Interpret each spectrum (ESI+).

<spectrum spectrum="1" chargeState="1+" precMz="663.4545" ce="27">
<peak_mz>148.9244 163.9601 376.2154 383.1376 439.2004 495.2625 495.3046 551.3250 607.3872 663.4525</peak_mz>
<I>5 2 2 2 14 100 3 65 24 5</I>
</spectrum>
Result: [M+H]+, C42H63O4P, CC(C)(C)c1ccc(OP(=O)(Oc2ccc(C(C)(C)C)cc2C(C)(C)C)Oc2ccc(C(C)(C)C)cc2C(C)(C)C)c(C(C)(C)C)c1, Tris(2,4-di-tert-butylphenyl)phosphate [level 2]. Retention time: 7.9 min.
Fragment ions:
383.1376 = C22H24O4P+
439.2004 = C26H32O4P+
495.2625 = C30H40O4P+
551.3250 = C34H48O4P+
607.3872 = C38H56O4P+ (C4H8 lost)
663.4525 = precursor

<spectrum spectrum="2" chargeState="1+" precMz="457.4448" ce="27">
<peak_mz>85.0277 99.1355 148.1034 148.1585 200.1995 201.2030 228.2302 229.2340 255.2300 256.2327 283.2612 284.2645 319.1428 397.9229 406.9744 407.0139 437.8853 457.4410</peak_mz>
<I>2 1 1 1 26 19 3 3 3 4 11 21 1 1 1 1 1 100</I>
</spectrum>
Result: No confident match or formula. Retention time: 8.0 min.

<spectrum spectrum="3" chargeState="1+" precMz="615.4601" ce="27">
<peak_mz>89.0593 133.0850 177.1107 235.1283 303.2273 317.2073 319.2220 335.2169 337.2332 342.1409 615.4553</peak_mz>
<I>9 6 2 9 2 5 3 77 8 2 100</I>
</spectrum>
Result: Ion C36H64NaO6+, likely [M+Na]+ of C36H64O6; structure open. Retention time: 8.0 min.
Fragment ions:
235.1283 = C12H20NaO3+
317.2073 = C18H30NaO3+
335.2169 = C18H32NaO4+
337.2332 = C18H34NaO4+
615.4553 = precursor

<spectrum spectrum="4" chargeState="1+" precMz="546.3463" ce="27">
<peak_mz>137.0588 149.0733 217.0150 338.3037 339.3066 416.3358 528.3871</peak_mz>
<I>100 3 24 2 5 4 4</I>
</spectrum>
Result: Composition C28H52NO7S+; not identified further. Retention time: 8.0 min.
Fragment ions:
137.0588 = C8H9O2+
217.0150 = C8H9O5S+
339.3066 = C22H43S+

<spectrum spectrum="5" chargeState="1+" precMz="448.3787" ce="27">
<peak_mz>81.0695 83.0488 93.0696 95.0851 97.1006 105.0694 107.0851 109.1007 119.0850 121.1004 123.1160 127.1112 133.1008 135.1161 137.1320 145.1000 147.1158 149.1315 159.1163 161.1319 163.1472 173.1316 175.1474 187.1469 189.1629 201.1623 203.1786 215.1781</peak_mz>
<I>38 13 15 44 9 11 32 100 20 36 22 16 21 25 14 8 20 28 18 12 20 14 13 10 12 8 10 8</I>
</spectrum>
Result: Ion C28H50NO3+, likely [M+NH4]+ of C28H46O3; structure open. Retention time: 8.0 min.
Fragment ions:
81.0695 = C6H9+
83.0488 = C5H7O+
93.0696 = C7H9+
95.0851 = C7H11+
97.1006 = C7H13+
105.0694 = C8H9+
107.0851 = C8H11+
109.1007 = C8H13+
119.0850 = C9H11+
121.1004 = C9H13+
123.1160 = C9H15+
127.1112 = C8H15O+
133.1008 = C10H13+
135.1161 = C10H15+
137.1320 = C10H17+
145.1000 = C11H13+
147.1158 = C11H15+
149.1315 = C11H17+
159.1163 = C12H15+
161.1319 = C12H17+
163.1472 = C12H19+
173.1316 = C13H17+
175.1474 = C13H19+
187.1469 = C14H19+
189.1629 = C14H21+
201.1623 = C15H21+
203.1786 = C15H23+
215.1781 = C16H23+

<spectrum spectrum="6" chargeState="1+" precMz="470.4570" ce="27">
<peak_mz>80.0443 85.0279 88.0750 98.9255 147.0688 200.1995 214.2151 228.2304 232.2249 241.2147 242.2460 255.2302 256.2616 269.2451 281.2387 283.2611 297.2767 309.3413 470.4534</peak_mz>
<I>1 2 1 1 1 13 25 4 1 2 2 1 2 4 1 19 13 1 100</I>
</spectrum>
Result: Best formula C29H59NO3 as [M+H]+; not identified further. Retention time: 8.0 min.
Fragment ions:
85.0279 = C4H5O2+
88.0750 = C4H10NO+
200.1995 = C12H26NO+
214.2151 = C13H28NO+
228.2304 = C14H30NO+
241.2147 = C15H29O2+
242.2460 = C15H32NO+
255.2302 = C16H31O2+
256.2616 = C16H34NO+
269.2451 = C17H33O2+
283.2611 = C18H35O2+
297.2767 = C19H37O2+
470.4534 = precursor

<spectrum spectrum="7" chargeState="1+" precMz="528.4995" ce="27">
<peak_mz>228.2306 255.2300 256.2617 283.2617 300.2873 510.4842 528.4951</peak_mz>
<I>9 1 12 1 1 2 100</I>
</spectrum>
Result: Composition C32H66NO4+; not identified further. Retention time: 8.0 min.
Fragment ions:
228.2306 = C14H30NO+
255.2300 = C16H31O2+
256.2617 = C16H34NO+
283.2617 = C18H35O2+
300.2873 = C18H38NO2+
510.4842 = C32H64NO3+ (H2O lost)
528.4951 = precursor

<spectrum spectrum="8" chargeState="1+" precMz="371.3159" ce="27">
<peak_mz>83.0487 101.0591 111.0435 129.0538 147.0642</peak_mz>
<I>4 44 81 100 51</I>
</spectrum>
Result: Di(2-ethylhexyl) adipate, C22H42O4, [M+H]+, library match (level 2). SMILES CCCCC(CC)COC(=O)CCCCC(=O)OCC(CC)CCCC. Retention time: 8.0 min.
Fragment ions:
83.0487 = C5H7O+
101.0591 = C5H9O2+
111.0435 = C6H7O2+
129.0538 = C6H9O3+
147.0642 = C6H11O4+

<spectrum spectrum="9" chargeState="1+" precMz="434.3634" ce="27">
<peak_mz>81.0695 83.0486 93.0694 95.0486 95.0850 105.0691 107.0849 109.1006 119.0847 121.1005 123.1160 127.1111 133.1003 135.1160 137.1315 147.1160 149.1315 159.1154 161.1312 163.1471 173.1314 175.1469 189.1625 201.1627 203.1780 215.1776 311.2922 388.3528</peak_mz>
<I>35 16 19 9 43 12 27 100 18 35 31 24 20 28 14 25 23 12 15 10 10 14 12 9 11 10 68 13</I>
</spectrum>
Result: Ion C27H48NO3+, likely [M+NH4]+ of C27H44O3; structure open. Retention time: 8.0 min.
Ranked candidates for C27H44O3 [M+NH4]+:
Secalciferol, C=C1CCC(O)CC1=CC=C1CCCC2(C)C1CCC2C(C)CCC(O)C(C)(C)O 11%
none of these 89%
Fragment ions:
81.0695 = C6H9+
83.0486 = C5H7O+
93.0694 = C7H9+
95.0486 = C6H7O+
95.0850 = C7H11+
105.0691 = C8H9+
107.0849 = C8H11+
109.1006 = C8H13+
119.0847 = C9H11+
121.1005 = C9H13+
123.1160 = C9H15+
127.1111 = C8H15O+
133.1003 = C10H13+
135.1160 = C10H15+
137.1315 = C10H17+
147.1160 = C11H15+
149.1315 = C11H17+
159.1154 = C12H15+
161.1312 = C12H17+
163.1471 = C12H19+
173.1314 = C13H17+
175.1469 = C13H19+
189.1625 = C14H21+
201.1627 = C15H21+
203.1780 = C15H23+
215.1776 = C16H23+
311.2922 = C20H39O2+

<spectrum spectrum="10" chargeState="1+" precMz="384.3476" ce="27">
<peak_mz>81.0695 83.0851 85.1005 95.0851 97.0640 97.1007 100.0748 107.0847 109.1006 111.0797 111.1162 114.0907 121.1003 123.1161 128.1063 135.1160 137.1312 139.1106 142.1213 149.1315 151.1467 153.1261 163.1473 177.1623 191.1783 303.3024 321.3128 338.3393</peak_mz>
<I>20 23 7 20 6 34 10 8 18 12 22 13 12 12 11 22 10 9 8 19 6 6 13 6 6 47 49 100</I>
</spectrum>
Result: Ion C23H46NO3+, likely [M+H]+ of C23H45NO3; structure open. Retention time: 8.0 min.
Ranked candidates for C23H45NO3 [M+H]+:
23-amino-23-oxotricosanoic acid, NC(=O)CCCCCCCCCCCCCCCCCCCCCC(=O)O 13%
none of these 87%
Fragment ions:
81.0695 = C6H9+
83.0851 = C6H11+
85.1005 = C6H13+
95.0851 = C7H11+
97.0640 = C6H9O+
97.1007 = C7H13+
100.0748 = C5H10NO+
107.0847 = C8H11+
109.1006 = C8H13+
111.0797 = C7H11O+
111.1162 = C8H15+
114.0907 = C6H12NO+
121.1003 = C9H13+
123.1161 = C9H15+
128.1063 = C7H14NO+
135.1160 = C10H15+
137.1312 = C10H17+
139.1106 = C9H15O+
142.1213 = C8H16NO+
149.1315 = C11H17+
151.1467 = C11H19+
153.1261 = C10H17O+
163.1473 = C12H19+
177.1623 = C13H21+
191.1783 = C14H23+
303.3024 = C22H39+ (CH7NO3 lost)
321.3128 = C22H41O+ (CH5NO2 lost)
338.3393 = C22H44NO+ (CH2O2 lost)

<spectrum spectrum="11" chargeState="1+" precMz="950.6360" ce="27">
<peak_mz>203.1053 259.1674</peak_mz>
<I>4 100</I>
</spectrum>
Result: No annotation. Retention time: 8.0 min.

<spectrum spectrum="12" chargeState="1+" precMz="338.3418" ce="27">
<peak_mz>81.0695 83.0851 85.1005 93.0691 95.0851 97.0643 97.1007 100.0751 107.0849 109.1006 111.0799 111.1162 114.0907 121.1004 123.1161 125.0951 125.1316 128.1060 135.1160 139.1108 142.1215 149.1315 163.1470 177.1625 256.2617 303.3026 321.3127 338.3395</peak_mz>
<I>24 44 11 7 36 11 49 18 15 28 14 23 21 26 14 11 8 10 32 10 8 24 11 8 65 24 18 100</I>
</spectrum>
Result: Composition C22H44NO+; not identified further. May be an in-source fragment. Co-elutes with scan 10, which gives this ion as a fragment: possibly formed in the source. Retention time: 8.0 min.
Fragment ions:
81.0695 = C6H9+
83.0851 = C6H11+
85.1005 = C6H13+
93.0691 = C7H9+
95.0851 = C7H11+
97.0643 = C6H9O+
97.1007 = C7H13+
100.0751 = C5H10NO+
107.0849 = C8H11+
109.1006 = C8H13+
111.0799 = C7H11O+
111.1162 = C8H15+
114.0907 = C6H12NO+
121.1004 = C9H13+
123.1161 = C9H15+
125.0951 = C8H13O+
125.1316 = C9H17+
128.1060 = C7H14NO+
135.1160 = C10H15+
139.1108 = C9H15O+
142.1215 = C8H16NO+
149.1315 = C11H17+
163.1470 = C12H19+
177.1625 = C13H21+
256.2617 = C16H34NO+ (C6H10 lost)
303.3026 = C22H39+ (H2O + NH3 lost)
321.3127 = C22H41O+ (NH3 lost)
338.3395 = precursor

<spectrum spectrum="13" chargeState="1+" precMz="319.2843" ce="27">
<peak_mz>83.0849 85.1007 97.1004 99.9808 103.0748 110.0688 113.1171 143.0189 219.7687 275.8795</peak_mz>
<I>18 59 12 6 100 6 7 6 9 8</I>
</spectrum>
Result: Ion C18H39O4+, likely [M+H]+ of C18H38O4; structure open. Retention time: 8.0 min.
Ranked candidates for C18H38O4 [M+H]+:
1-[2-[2-(2-methoxyethoxy)ethoxy]ethoxy]undecane, CCCCCCCCCCCOCCOCCOCCOC 11%
none of these 89%
Fragment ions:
83.0849 = C6H11+
85.1007 = C6H13+
97.1004 = C7H13+
103.0748 = C5H11O2+

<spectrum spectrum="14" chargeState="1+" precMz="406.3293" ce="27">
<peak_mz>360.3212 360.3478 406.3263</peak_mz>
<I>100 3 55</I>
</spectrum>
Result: Composition C23H45NNaO3+; not identified further. Retention time: 8.0 min.
Ranked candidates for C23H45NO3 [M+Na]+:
Serinolamide A, CCCCCCCCCCCCCC=CCCC(=O)N(C)C(CO)COC 24%
11-(dodecanoylamino)undecanoic acid, CCCCCCCCCCCC(=O)NCCCCCCCCCCC(=O)O 4%
none of these 72%
Fragment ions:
360.3212 = C22H43NNaO+ (CH2O2 lost)
406.3263 = precursor

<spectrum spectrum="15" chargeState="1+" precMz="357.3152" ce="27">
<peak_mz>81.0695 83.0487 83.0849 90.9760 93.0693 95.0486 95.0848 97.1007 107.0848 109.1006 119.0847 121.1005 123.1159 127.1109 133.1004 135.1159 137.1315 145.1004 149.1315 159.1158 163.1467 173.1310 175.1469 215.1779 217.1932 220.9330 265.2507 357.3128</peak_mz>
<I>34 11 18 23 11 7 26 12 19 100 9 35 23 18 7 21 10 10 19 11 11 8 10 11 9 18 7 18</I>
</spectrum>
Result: Ion C25H41O+, likely [M+H]+ of C25H40O; structure open. Retention time: 8.0 min.
Fragment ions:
81.0695 = C6H9+
83.0487 = C5H7O+
83.0849 = C6H11+
93.0693 = C7H9+
95.0486 = C6H7O+
95.0848 = C7H11+
97.1007 = C7H13+
107.0848 = C8H11+
109.1006 = C8H13+
119.0847 = C9H11+
121.1005 = C9H13+
123.1159 = C9H15+
127.1109 = C8H15O+
133.1004 = C10H13+
135.1159 = C10H15+
137.1315 = C10H17+
145.1004 = C11H13+
149.1315 = C11H17+
159.1158 = C12H15+
163.1467 = C12H19+
173.1310 = C13H17+
175.1469 = C13H19+
215.1779 = C16H23+
217.1932 = C16H25+
265.2507 = C18H33O+ (C7H8 lost)
357.3128 = precursor

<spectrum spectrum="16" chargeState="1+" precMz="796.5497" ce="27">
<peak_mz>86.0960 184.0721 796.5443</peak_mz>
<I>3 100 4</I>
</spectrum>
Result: Ion C44H79NO9P+, likely [M+H]+ of C44H78NO9P; structure open. Retention time: 8.1 min.
Fragment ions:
184.0721 = C5H15NO4P+
796.5443 = precursor

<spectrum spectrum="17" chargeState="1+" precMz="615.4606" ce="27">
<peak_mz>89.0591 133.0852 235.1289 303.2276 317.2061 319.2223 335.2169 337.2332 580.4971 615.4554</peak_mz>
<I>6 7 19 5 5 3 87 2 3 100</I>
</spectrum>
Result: Ion C36H64NaO6+, likely [M+Na]+ of C36H64O6; structure open. Likely class: Fatty Acyls. Retention time: 8.1 min.
Fragment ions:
235.1289 = C12H20NaO3+
303.2276 = C18H32NaO2+
317.2061 = C18H30NaO3+
335.2169 = C18H32NaO4+
615.4554 = precursor

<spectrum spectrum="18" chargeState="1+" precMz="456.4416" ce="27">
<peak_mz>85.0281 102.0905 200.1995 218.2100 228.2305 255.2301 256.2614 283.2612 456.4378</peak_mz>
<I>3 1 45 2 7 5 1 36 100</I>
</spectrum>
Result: Formula only (level 4): C28H57NO3, [M+H]+. Retention time: 8.1 min.
Fragment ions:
85.0281 = C4H5O2+
200.1995 = C12H26NO+
218.2100 = C12H28NO2+
228.2305 = C14H30NO+
255.2301 = C16H31O2+
283.2612 = C18H35O2+
456.4378 = precursor

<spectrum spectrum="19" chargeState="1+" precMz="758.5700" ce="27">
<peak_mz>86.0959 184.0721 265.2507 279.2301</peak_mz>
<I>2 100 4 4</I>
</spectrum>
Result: phosphatidylcholine; PC 34:2; C42H80NO8P; [M+H]+. Retention time: 8.1 min.
Fragment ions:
184.0721 = C5H15NO4P+
265.2507 = C18H33O+

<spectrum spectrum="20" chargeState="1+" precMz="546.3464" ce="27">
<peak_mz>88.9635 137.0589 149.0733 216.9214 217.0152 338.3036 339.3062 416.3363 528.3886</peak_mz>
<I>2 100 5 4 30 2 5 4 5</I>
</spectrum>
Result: Ion C28H52NO7S+, likely [M+NH4]+ of C28H48O7S; structure open. Retention time: 8.1 min.
Fragment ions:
137.0589 = C8H9O2+
217.0152 = C8H9O5S+
339.3062 = C22H43S+
416.3363 = C23H46NO5+

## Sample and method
Organism: Helicoverpa armigera
Mass spectrometer: Thermo Fusion Tribrid Orbitrap
Sample metadata: time: mid response (12-24 h); treatment: artificial diet (control); material: whole larvae; method: positive mode; medium: artificial diet; sample source: Mid
Dataset: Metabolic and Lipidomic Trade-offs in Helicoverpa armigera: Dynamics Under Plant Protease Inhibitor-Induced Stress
